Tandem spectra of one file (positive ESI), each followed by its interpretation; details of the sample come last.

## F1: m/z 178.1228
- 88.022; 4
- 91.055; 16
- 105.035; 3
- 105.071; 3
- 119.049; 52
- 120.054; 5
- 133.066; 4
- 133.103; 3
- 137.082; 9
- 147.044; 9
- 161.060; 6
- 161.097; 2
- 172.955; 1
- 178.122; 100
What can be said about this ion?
Composition C11H16NO+; not identified further. It comes off at 242 s.

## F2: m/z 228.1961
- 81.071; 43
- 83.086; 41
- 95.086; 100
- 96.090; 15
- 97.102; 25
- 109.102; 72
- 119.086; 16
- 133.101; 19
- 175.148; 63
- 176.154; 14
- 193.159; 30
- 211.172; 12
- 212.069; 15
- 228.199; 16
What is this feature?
Peaks explained: 109.102 C8H13+, 95.086 C7H11+. Composition C13H26NO2+; not identified further. It comes off at 251 s.

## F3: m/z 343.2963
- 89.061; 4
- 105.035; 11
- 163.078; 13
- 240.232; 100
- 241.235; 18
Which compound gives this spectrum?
Composition C19H39N2O3+; not identified further. It comes off at 256 s.

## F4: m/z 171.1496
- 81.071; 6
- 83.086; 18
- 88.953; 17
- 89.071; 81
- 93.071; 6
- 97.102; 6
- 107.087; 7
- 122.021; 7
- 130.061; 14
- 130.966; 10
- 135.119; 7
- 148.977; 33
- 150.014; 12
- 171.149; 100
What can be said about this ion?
C9H19N2O+; most likely C9H18N2O as [M+H]+. No structure assigned. It comes off at 268 s.
Chance of each structure for C9H18N2O [M+H]+: 1-Cyclohexyl-3-ethylurea, CCNC(=O)NC1CCCCC1, p=0.13; not listed, p=0.87

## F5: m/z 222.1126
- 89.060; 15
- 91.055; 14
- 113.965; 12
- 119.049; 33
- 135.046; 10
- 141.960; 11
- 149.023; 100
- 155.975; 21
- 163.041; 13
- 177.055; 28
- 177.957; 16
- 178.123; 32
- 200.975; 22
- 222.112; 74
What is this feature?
Peaks explained: 178.123 C11H16NO+, 177.055 C10H9O3+, 149.023 C8H5O3+, 119.049 C8H7O+, 91.055 C7H7+. Composition C12H16NO3+; not identified further. It comes off at 268 s.
Chance of each structure for C12H16NO3 [M]+: C[N+](C)(C)CC(=O)c1ccc(C(=O)O)cc1 (in silico), p=0.10; [2-(1,3-benzodioxol-5-yl)-2-oxoethyl]-trimethylazanium, C[N+](C)(C)CC(=O)c1ccc2c(c1)OCO2, p=0.03; not listed, p=0.87

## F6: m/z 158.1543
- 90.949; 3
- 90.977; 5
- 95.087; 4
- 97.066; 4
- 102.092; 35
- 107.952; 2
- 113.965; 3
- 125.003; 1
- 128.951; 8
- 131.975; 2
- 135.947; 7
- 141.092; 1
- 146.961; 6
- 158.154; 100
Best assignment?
C9H20NO+; most likely C9H19NO as [M+H]+. No structure assigned. It comes off at 301 s.

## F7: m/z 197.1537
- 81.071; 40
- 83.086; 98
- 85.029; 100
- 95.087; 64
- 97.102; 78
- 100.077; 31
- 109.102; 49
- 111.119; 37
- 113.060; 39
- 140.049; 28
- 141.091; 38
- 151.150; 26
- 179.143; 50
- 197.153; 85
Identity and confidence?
Composition C12H21O2+; not identified further. It comes off at 302 s.

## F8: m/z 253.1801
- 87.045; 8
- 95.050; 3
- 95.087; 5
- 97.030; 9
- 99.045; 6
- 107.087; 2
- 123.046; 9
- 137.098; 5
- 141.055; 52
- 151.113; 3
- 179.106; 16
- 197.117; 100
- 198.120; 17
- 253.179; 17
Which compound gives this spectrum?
C15H25O3+; most likely C15H24O3 as [M+H]+. No structure assigned. It comes off at 303 s.

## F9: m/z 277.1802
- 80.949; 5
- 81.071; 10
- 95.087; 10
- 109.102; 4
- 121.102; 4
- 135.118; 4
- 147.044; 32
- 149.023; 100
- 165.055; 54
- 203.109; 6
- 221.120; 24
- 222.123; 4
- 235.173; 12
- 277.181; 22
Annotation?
C17H25O3+; most likely C17H24O3 as [M+H]+. No structure assigned. It comes off at 306 s.
Chance of each structure for C17H24O3 [M+H]+: 3,5-Di-tert-butyl-4-hydroxycinnamic acid, (E)-, CC(C)(C)c1cc(C=CC(=O)O)cc(C(C)(C)C)c1O, p=0.48; butyl 3-(4-butoxyphenyl)prop-2-enoate, CCCCOC(=O)C=Cc1ccc(OCCCC)cc1, p=0.03; not listed, p=0.49

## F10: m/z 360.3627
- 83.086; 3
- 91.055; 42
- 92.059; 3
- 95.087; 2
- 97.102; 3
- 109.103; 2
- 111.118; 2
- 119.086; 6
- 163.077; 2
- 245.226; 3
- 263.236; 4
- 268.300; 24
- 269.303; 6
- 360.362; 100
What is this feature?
Cetalkonium, CCCCCCCCCCCCCCCC[N+](C)(C)Cc1ccccc1 or a close isomer (C25H46N, [M]+). It comes off at 307 s.
Chance of each structure for C25H46N [M]+: Cetalkonium, CCCCCCCCCCCCCCCC[N+](C)(C)Cc1ccccc1, p=0.46; not listed, p=0.54

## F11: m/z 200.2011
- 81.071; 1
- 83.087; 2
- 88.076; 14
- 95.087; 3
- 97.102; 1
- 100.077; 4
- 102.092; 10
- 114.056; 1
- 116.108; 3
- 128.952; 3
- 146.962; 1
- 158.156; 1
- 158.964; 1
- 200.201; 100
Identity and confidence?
C12H26NO+; most likely C12H25NO as [M+H]+. No structure assigned. It comes off at 307 s.
Chance of each structure for C12H25NO [M+H]+: N,N-Dimethyldecanamide, CCCCCCCCCC(=O)N(C)C, p=0.30; Dodecanamide, CCCCCCCCCCCC(N)=O, p=0.10; not listed, p=0.60

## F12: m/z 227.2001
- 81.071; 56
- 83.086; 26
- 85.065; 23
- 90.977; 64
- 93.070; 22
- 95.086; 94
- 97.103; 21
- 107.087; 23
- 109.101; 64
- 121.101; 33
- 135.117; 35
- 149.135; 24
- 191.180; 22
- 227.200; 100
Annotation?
C14H27O2+; most likely C14H26O2 as [M+H]+. No structure assigned. It comes off at 309 s.

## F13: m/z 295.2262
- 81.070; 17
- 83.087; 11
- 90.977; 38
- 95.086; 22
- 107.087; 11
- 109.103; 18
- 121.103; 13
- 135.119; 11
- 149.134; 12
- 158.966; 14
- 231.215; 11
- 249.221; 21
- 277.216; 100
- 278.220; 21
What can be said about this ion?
Composition C18H31O3+; not identified further. It comes off at 309 s.

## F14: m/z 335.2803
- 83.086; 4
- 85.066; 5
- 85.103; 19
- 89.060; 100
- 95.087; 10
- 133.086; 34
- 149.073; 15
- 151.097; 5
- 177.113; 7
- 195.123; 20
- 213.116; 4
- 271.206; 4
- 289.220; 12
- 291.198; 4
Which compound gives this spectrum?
C18H39O5+; most likely C18H38O5 as [M+H]+. No structure assigned. It comes off at 315 s.
Chance of each structure for C18H38O5 [M+H]+: 2-[2-[2-(2-decoxyethoxy)ethoxy]ethoxy]ethanol, CCCCCCCCCCOCCOCCOCCOCCO, p=0.30; 2-[2-[2-[2-(3-methylnonoxy)ethoxy]ethoxy]ethoxy]ethanol, CCCCCCC(C)CCOCCOCCOCCOCCO, p=0.07; 2-[2-[2-[2-(8-methylnonoxy)ethoxy]ethoxy]ethoxy]ethanol, CC(C)CCCCCCCOCCOCCOCCOCCO, p=0.06; 2-[2-[2-[2-(7-methylnonoxy)ethoxy]ethoxy]ethoxy]ethanol, CCC(C)CCCCCCOCCOCCOCCOCCO, p=0.03; not listed, p=0.54

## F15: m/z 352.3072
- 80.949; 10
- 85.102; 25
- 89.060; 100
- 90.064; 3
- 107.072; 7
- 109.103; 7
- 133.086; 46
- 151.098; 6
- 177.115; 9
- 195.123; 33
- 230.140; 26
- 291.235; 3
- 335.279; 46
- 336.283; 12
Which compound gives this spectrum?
Assigned ions: 335.279 C18H39O5+, 195.123 C8H19O5+, 85.102 C6H13+. C18H42NO5+; most likely C18H38O5 as [M+NH4]+. No structure assigned. It comes off at 316 s.
Chance of each structure for C18H38O5 [M+NH4]+: 2-[2-[2-(2-decoxyethoxy)ethoxy]ethoxy]ethanol, CCCCCCCCCCOCCOCCOCCOCCO, p=0.37; 2-[2-[2-[2-(8-methylnonoxy)ethoxy]ethoxy]ethoxy]ethanol, CC(C)CCCCCCCOCCOCCOCCOCCO, p=0.05; not listed, p=0.58

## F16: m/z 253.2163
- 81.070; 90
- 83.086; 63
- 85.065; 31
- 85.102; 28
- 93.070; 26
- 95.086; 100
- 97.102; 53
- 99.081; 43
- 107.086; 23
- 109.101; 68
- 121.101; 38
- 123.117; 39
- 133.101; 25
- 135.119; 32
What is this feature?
Assigned ions: 95.086 C7H11+, 81.070 C6H9+. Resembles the [M+H]+ spectrum of FA 20:2 (m/z 309.2788); the precursor differs by -C4H8. That gives C16H28O2 ([M+H]+). Most simply C4H8 fewer (shorter chain), position undetermined. The link is tentative. It comes off at 317 s.

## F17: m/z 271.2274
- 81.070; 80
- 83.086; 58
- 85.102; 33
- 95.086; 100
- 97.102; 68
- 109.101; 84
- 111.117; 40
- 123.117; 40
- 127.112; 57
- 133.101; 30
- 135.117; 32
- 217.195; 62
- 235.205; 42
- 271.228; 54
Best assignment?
Fragments: 217.195 C16H25+, 109.101 C8H13+, 97.102 C7H13+, 95.086 C7H11+, 83.086 C6H11+, 81.070 C6H9+. Level 3: related to the [M+H]+ ion of 12-Hydroxy lauric acid, O=C(O)CCCCCCCCCCCO, with +C4H6 (+54.0470 Da). That gives C16H30O3 ([M+H]+). Treat the relationship as a lead only. It comes off at 319 s.

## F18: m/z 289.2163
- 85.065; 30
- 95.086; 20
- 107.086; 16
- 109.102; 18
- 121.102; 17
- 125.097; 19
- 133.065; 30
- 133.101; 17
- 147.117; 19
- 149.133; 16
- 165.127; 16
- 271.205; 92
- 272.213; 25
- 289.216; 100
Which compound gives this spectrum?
Main product ions: 271.205 C19H27O+, 147.117 C11H15+, 133.065 C9H9O+, 125.097 C8H13O+, 95.086 C7H11+, 85.065 C5H9O+. Composition C19H29O2+; not identified further. It comes off at 324 s.

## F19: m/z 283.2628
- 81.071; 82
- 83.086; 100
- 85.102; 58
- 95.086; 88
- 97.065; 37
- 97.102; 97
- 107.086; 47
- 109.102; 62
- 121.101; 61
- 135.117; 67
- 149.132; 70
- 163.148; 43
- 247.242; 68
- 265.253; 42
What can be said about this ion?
C18H34O2, [M+H]+: FA 18:1 or an isomer (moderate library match). The chain is known only by its carbons and double bonds. It comes off at 325 s.

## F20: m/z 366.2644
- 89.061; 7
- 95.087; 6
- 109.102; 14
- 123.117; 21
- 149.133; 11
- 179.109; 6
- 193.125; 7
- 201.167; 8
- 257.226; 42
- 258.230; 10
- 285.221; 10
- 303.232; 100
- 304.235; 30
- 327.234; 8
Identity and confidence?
C21H36NO4+; most likely C21H32O4 as [M+NH4]+. No structure assigned. It comes off at 327 s.

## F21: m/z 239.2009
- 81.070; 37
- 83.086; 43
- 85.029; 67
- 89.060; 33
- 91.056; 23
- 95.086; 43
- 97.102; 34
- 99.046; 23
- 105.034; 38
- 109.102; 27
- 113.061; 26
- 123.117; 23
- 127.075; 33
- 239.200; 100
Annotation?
Composition C15H27O2+; not identified further. It comes off at 327 s.

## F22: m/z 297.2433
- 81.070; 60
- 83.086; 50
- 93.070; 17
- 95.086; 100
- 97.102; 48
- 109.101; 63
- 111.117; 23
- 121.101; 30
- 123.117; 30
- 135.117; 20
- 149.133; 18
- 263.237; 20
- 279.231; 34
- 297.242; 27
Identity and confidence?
Composition C18H33O3+; not identified further. It comes off at 327 s.

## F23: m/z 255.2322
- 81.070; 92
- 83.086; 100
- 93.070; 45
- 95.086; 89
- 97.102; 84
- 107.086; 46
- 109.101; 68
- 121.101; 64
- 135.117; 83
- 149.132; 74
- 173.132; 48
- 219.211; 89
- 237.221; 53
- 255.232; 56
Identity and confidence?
Fragments: 219.211 C16H27+, 95.086 C7H11+, 83.086 C6H11+, 81.070 C6H9+. Composition C16H31O2+; not identified further. It comes off at 329 s.

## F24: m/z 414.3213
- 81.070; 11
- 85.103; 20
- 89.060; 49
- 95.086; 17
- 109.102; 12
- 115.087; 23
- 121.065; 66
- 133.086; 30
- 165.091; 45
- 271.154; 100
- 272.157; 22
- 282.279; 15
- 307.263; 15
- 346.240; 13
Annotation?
C23H44NO5+; most likely C23H40O5 as [M+NH4]+. No structure assigned. It comes off at 329 s.
Chance of each structure for C23H40O5 [M+NH4]+: CCCCCCC(C)(C)c1ccc(OCCOCCOCCOCCO)cc1, p=0.30; not listed, p=0.70

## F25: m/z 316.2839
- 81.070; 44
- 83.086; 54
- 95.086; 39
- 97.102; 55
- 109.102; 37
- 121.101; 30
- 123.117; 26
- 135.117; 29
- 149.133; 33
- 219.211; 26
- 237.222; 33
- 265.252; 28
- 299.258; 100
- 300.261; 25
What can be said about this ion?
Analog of Heptadecanoyl Ethanolamide (CCCCCCCCCCCCCCCCC(=O)NCCO); mass difference +1.9793, +O -CH2. Likely C18H37NO3, observed as [M+H]+. The scaffold is a hypothesis. It comes off at 330 s.

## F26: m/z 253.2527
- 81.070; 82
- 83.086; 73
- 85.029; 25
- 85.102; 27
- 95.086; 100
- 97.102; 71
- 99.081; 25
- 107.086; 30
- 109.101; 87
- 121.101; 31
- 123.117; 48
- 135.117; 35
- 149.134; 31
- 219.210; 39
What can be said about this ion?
Composition C17H33O+; not identified further. It comes off at 331 s.

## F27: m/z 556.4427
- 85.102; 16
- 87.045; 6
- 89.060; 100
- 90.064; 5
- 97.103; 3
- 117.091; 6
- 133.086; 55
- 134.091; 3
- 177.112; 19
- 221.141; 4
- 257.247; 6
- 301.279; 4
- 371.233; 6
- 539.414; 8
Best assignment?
Peaks explained: 133.086 C6H13O3+, 89.060 C4H9O2+. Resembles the [M+NH4]+ spectrum of Polidocanol (CCCCCCCCCCCCOCCOCCOCCOCCOCCOCCOCCOCCOCCO, m/z 600.4681); the precursor differs by -C2H4O. Formula C28H58O9, [M+NH4]+. Treat the relationship as a lead only. It comes off at 332 s.

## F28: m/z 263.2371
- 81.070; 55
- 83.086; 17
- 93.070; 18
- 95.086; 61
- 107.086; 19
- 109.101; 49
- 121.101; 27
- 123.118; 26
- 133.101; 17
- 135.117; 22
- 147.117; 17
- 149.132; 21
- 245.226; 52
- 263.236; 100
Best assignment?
Composition C18H31O+; not identified further. It comes off at 333 s.

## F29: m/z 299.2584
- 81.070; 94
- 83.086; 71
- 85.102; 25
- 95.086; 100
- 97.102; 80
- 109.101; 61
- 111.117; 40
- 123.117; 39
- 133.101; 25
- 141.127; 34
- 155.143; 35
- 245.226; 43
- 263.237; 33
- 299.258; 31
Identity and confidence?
Composition C18H35O3+; not identified further. It comes off at 333 s.

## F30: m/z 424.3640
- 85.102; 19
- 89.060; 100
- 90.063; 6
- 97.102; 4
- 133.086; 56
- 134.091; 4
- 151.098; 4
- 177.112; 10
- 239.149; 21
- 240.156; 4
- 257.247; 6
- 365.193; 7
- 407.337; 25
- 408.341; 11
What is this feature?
Assigned ions: 407.337 C22H47O6+, 239.149 C10H23O6+, 85.102 C6H13+. Laureth-5, CCCCCCCCCCCCOCCOCCOCCOCCOCCO or a close isomer (C22H46O6, [M+NH4]+). Class: Organooxygen compounds. It comes off at 333 s.
Chance of each structure for C22H46O6 [M+NH4]+: Laureth-5, CCCCCCCCCCCCOCCOCCOCCOCCOCCO, p=0.50; not listed, p=0.50

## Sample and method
Source given for the study: environmental samples
Mass spectrometer: Q-Exactive
Preparation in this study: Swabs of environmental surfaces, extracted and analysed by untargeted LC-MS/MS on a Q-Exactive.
Setting: human habitat
Material: environmental swab
Data set: MS Human Habitat Group 2
Tags: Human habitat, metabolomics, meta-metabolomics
